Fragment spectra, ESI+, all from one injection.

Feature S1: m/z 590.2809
85.029/0.47 "C4H5O2+"
95.086/0.05 "C7H11+"
97.029/0.14 "C5H5O2+"
115.039/0.10 "C5H7O3+"
127.039/0.17 "C6H7O3+"
135.117/0.07 "C10H15+"
145.049/0.37 "C6H9O4+"
151.075/0.06 "C9H11O2+"
163.060/0.07 "C6H11O5+"
189.091/0.17 "C12H13O2+"
231.138/0.43 "C15H19O2+"
249.148/1.00 "C15H21O3+"
337.250/0.05
337.289/0.05 "C25H37+"
Assignment: C27H44NO13+; most likely C27H40O13 as [M+NH4]+. No structure assigned. Class: Prenol lipids. Observed at 4.8 min.

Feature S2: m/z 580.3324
85.029/0.12
95.086/0.04 "C7H11+"
109.101/0.04 "C8H13+"
119.086/0.06 "C9H11+"
127.039/0.07
133.101/0.05 "C10H13+"
145.049/0.16 "C6H9O4+"
147.117/0.21 "C11H15+"
163.059/0.06 "C6H11O5+"
203.179/1.00 "C15H23+"
221.189/0.10 "C15H25O+"
365.231/0.04
Assignment: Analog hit: Lyciumoside I | C=CC(C)(CCC=C(C)CCC=C(C)CCC=C(C)COC1OC(CO)C(O)C(O)C1O)OC1OC(CO)C(O)C(O)C1O | [M+NH4]+ | delta -68.0626 | -C5H8. (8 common, 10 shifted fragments) That gives C27H46O12 ([M+NH4]+). The link is tentative. Observed at 5.0 min.

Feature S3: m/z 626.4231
86.097/0.14 "C5H12N+"
115.087/0.16 "C5H11N2O+"
185.128/0.10 "C9H17N2O2+"
198.123/0.09 "C9H16N3O2+"
216.134/0.21 "C9H18N3O3+"
227.175/0.21 "C12H23N2O2+"
298.212/0.33 "C15H28N3O3+"
329.217/0.08
383.300/0.09
399.260/0.09 "C19H35N4O5+"
400.255/0.08 "C18H34N5O5+"
513.340/0.15 "C24H45N6O6+"
608.412/0.25 "C30H54N7O6+"
626.422/1.00 "C30H56N7O7+ precursor"
Assignment: C30H56N7O7+; most likely C30H55N7O7 as [M+H]+. No structure assigned. Observed at 5.1 min.

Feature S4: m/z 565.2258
271.130/0.77 "C15H20NaO3+"
317.084/0.21 "C11H18NaO9+"
565.224/1.00 "C26H38NaO12+ precursor"
Assignment: The ion is C26H38NaO12+. Observed at 5.0 min.

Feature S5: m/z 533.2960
82.867/0.06
87.044/0.06 "C4H7O2+"
97.029/0.06 "C5H5O2+"
105.070/0.09 "C8H9+"
115.039/0.16 "C5H7O3+"
119.086/0.20 "C9H11+"
121.102/0.07 "C9H13+"
133.049/0.22 "C5H9O4+"
147.117/0.19 "C11H15+"
203.179/1.00 "C15H23+"
221.190/0.72 "C15H25O+"
239.200/0.59 "C15H27O2+"
337.333/0.07
337.369/0.20
Assignment: The ion is C26H45O11+. Observed at 5.7 min.

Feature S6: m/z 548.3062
97.029/0.04 "C5H5O2+"
109.101/0.08 "C8H13+"
115.039/0.12 "C5H7O3+"
133.049/0.12 "C5H9O4+"
145.101/0.10 "C11H13+"
159.117/0.07 "C12H15+"
201.163/1.00 "C15H21+"
203.179/0.07 "C15H23+"
219.174/0.08 "C15H23O+"
Assignment: C26H46NO11+; most likely C26H42O11 as [M+NH4]+. No structure assigned. Observed at 5.3 min.

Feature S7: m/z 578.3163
85.029/0.15 "C4H5O2+"
95.086/0.32 "C7H11+"
97.029/0.05 "C5H5O2+"
123.080/0.06 "C8H11O+"
123.117/0.06 "C9H15+"
127.039/0.06 "C6H7O3+"
145.049/0.19 "C6H9O4+"
163.060/0.09 "C6H11O5+"
201.164/0.09 "C15H21+"
219.174/1.00 "C15H23O+"
Assignment: C27H48NO12+; most likely C27H44O12 as [M+NH4]+. No structure assigned. Observed at 5.5 min.

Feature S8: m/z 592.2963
85.029/0.53 "C4H5O2+"
91.039/0.06 "C3H7O3+"
97.029/0.14 "C5H5O2+"
123.117/0.04 "C9H15+"
127.039/0.29 "C6H7O3+"
145.049/0.61 "C6H9O4+"
163.060/0.23 "C6H11O5+"
177.091/0.28 "C11H13O2+"
187.148/0.15 "C14H19+"
215.142/0.10 "C15H19O+"
233.153/1.00 "C15H21O2+"
251.164/0.04 "C15H23O3+"
337.313/0.05
377.195/0.06
Assignment: C27H46NO13+; most likely C27H42O13 as [M+NH4]+. No structure assigned. Observed at 5.2 min.

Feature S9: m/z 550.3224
85.029/0.08 "C4H5O2+"
87.045/0.09 "C4H7O2+"
95.086/0.08 "C7H11+"
97.029/0.09 "C5H5O2+"
115.039/0.42 "C5H7O3+"
133.049/0.33 "C5H9O4+"
145.049/0.09 "C6H9O4+"
147.117/0.16 "C11H15+"
201.163/0.10
203.179/1.00 "C15H23+"
221.189/0.30 "C15H25O+"
239.200/0.09 "C15H27O2+"
337.351/0.11
337.390/0.18
Assignment: C26H48NO11+; most likely C26H44O11 as [M+NH4]+. No structure assigned. Class: Prenol lipids. Observed at 5.7 min.

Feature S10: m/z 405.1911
137.059/0.38 "C8H9O2+"
149.060/0.14 "C9H9O2+"
151.075/1.00 "C9H11O2+"
163.076/0.23 "C10H11O2+"
189.091/0.44 "C12H13O2+"
227.107/0.11 "C15H15O2+"
253.122/0.13 "C17H17O2+"
255.101/0.30 "C16H15O3+"
281.117/0.13
285.112/0.20 "C17H17O4+"
287.128/0.55 "C17H19O4+"
313.142/0.27 "C19H21O4+"
330.145/0.45 "C19H22O5+•"
331.152/0.11
Assignment: C22H29O7+; most likely C22H28O7 as [M+H]+. No structure assigned. Observed at 4.8 min.

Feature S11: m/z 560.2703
69.034/0.16 "C4H5O+"
85.029/0.13 "C4H5O2+"
87.044/0.30 "C4H7O2+"
93.070/0.06 "C7H9+"
97.029/0.48 "C5H5O2+"
115.039/0.99 "C5H7O3+"
133.049/0.80 "C5H9O4+"
135.117/0.11 "C10H15+"
145.050/0.05 "C6H9O4+"
150.076/0.08 "C5H12NO4+"
189.091/0.23 "C12H13O2+"
231.137/0.49 "C15H19O2+"
249.148/1.00 "C15H21O3+"
Assignment: C26H42NO12+; most likely C26H38O12 as [M+NH4]+. No structure assigned. Observed at 5.1 min.

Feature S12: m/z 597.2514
74.959/0.03
82.872/0.05
178.896/0.03
227.107/0.03 "C15H15O2+"
235.903/0.03
257.138/0.03 "C13H21O5+"
299.916/0.03
337.302/0.04
337.336/0.06
337.371/0.07
347.095/0.29 "C12H20NaO10+"
347.664/0.03
435.198/0.28 "C21H32NaO8+"
597.250/1.00 "C27H42NaO13+ precursor"
Assignment: The ion is C27H42NaO13+. Observed at 4.8 min.

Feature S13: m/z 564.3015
69.034/0.27 "C4H5O+"
85.029/0.21 "C4H5O2+"
87.044/0.38 "C4H7O2+"
95.086/0.16 "C7H11+"
97.029/0.33 "C5H5O2+"
115.039/0.88 "C5H7O3+"
133.049/0.71 "C5H9O4+"
150.076/0.18 "C5H12NO4+"
189.163/0.18 "C14H21+"
191.179/0.16 "C14H23+"
201.163/1.00 "C15H21+"
217.159/0.29 "C15H21O+"
219.174/0.34 "C15H23O+"
235.168/0.15 "C15H23O2+"
Assignment: C26H46NO12+; most likely C26H42O12 as [M+NH4]+. No structure assigned. Observed at 5.7 min.

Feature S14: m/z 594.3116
81.070/0.14 "C6H9+"
85.029/0.93 "C4H5O2+"
91.039/0.08 "C3H7O3+"
97.029/0.24 "C5H5O2+"
109.029/0.07 "C6H5O2+"
119.086/0.05 "C9H11+"
123.117/0.05 "C9H15+"
127.039/0.45 "C6H7O3+"
145.049/0.96 "C6H9O4+"
161.132/0.30 "C12H17+"
163.060/0.31 "C6H11O5+"
189.163/1.00 "C14H21+"
217.158/0.21 "C15H21O+"
235.169/0.46 "C15H23O2+"
Assignment: C27H48NO13+; most likely C27H44O13 as [M+NH4]+. No structure assigned. Class: Prenol lipids. Observed at 5.4 min.

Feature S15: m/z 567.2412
273.146/0.82 "C15H22NaO3+"
317.084/0.10 "C11H18NaO9+"
567.240/1.00 "C26H40NaO12+ precursor"
Assignment: The ion is C26H40NaO12+. Observed at 5.4 min.

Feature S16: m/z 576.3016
69.070/0.10 "C5H9+"
85.029/0.24 "C4H5O2+"
97.029/0.09 "C5H5O2+"
127.039/0.15 "C6H7O3+"
131.086/0.13 "C10H11+"
133.065/0.19 "C9H9O+"
143.086/0.45 "C11H11+"
145.049/0.23 "C6H9O4+"
163.059/0.07 "C6H11O5+"
187.148/0.25 "C14H19+"
199.147/0.14 "C15H19+"
217.158/1.00 "C15H21O+"
235.169/0.38 "C15H23O2+"
576.304/0.07 "C27H46NO12+ precursor"
Assignment: C27H46NO12+; most likely C27H42O12 as [M+NH4]+. No structure assigned. Observed at 5.2 min.

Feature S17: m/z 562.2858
69.034/0.17 "C4H5O+"
85.029/0.17 "C4H5O2+"
87.044/0.32 "C4H7O2+"
97.029/0.39 "C5H5O2+"
109.101/0.23 "C8H13+"
115.039/1.00 "C5H7O3+"
133.049/0.99 "C5H9O4+"
145.050/0.08 "C6H9O4+"
177.091/0.22 "C11H13O2+"
187.148/0.11 "C14H19+"
215.143/0.18 "C15H19O+"
233.153/0.87 "C15H21O2+"
251.164/0.61 "C15H23O3+"
269.175/0.06 "C15H25O4+"
Assignment: C26H44NO12+; most likely C26H40O12 as [M+NH4]+. No structure assigned. Observed at 5.0 min.

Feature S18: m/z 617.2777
83.044/0.04
102.887/0.04
153.018/0.10 "C7H5O4+"
159.955/0.04
192.114/0.05
257.255/0.05
293.171/0.10
318.256/0.04
345.024/0.15
347.094/0.16 "C12H20NaO10+"
455.224/1.00 "C21H36NaO9+"
617.278/0.87 "C27H46NaO14+ precursor"
Assignment: C27H46NaO14+; most likely C27H46O14 as [M+Na]+. No structure assigned. Observed at 4.8 min.

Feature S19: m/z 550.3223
69.034/0.05 "C4H5O+"
85.029/0.06 "C4H5O2+"
87.045/0.09 "C4H7O2+"
95.086/0.07 "C7H11+"
97.029/0.11 "C5H5O2+"
109.101/0.06 "C8H13+"
115.039/0.32 "C5H7O3+"
119.086/0.05 "C9H11+"
133.049/0.30 "C5H9O4+"
133.101/0.05 "C10H13+"
147.117/0.16 "C11H15+"
201.163/0.06
203.179/1.00 "C15H23+"
221.190/0.26 "C15H25O+"
Assignment: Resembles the [M+NH4]+ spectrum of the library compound (CC(O)C=CC1C(C)CC(OC2OC(COC3OCC(O)(CO)C3O)C(O)C(O)C2O)CC1(C)C, m/z 524.3065); the precursor differs by +C2H2. (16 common, 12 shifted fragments) So [M+NH4]+ of C26H44O11. Most simply C2H2 more (two carbons and a double bond), position undetermined. Treat the relationship as a lead only. Observed at 5.3 min.

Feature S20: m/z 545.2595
69.034/0.08 "C4H5O+"
87.045/0.15 "C4H7O2+"
97.029/0.19 "C5H5O2+"
109.102/0.25 "C8H13+"
115.040/0.24 "C5H7O3+"
133.049/0.39 "C5H9O4+"
177.091/0.28 "C11H13O2+"
187.149/0.10 "C14H19+"
215.143/0.20 "C15H19O+"
233.153/1.00 "C15H21O2+"
311.165/0.08
329.178/0.09
337.360/0.18
337.398/0.07
Assignment: C26H41O12+; most likely C26H40O12 as [M+H]+. No structure assigned. Observed at 5.1 min.
Candidates for C26H40O12 [M+H]+, with the chance of each: CC1=CCCC(COC2OC(COC3OCC(O)(CO)C3O)C(O)C(O)C2O)=CC2OC(=O)C(C)C2CC1 0.10; CC1=CC(=O)C=C(CO)C12CCC(C(C)(C)OC1OC(COC3OCC(O)(CO)C3O)C(O)C(O)C1O)C2 0.06; something else 0.84

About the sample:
Species: Medinilla magnifica
Instrument: Orbitrap Fusion
Setting: botanical garden, adult live plants
Material: stem
Study: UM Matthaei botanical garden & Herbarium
Keywords: Plant peptides
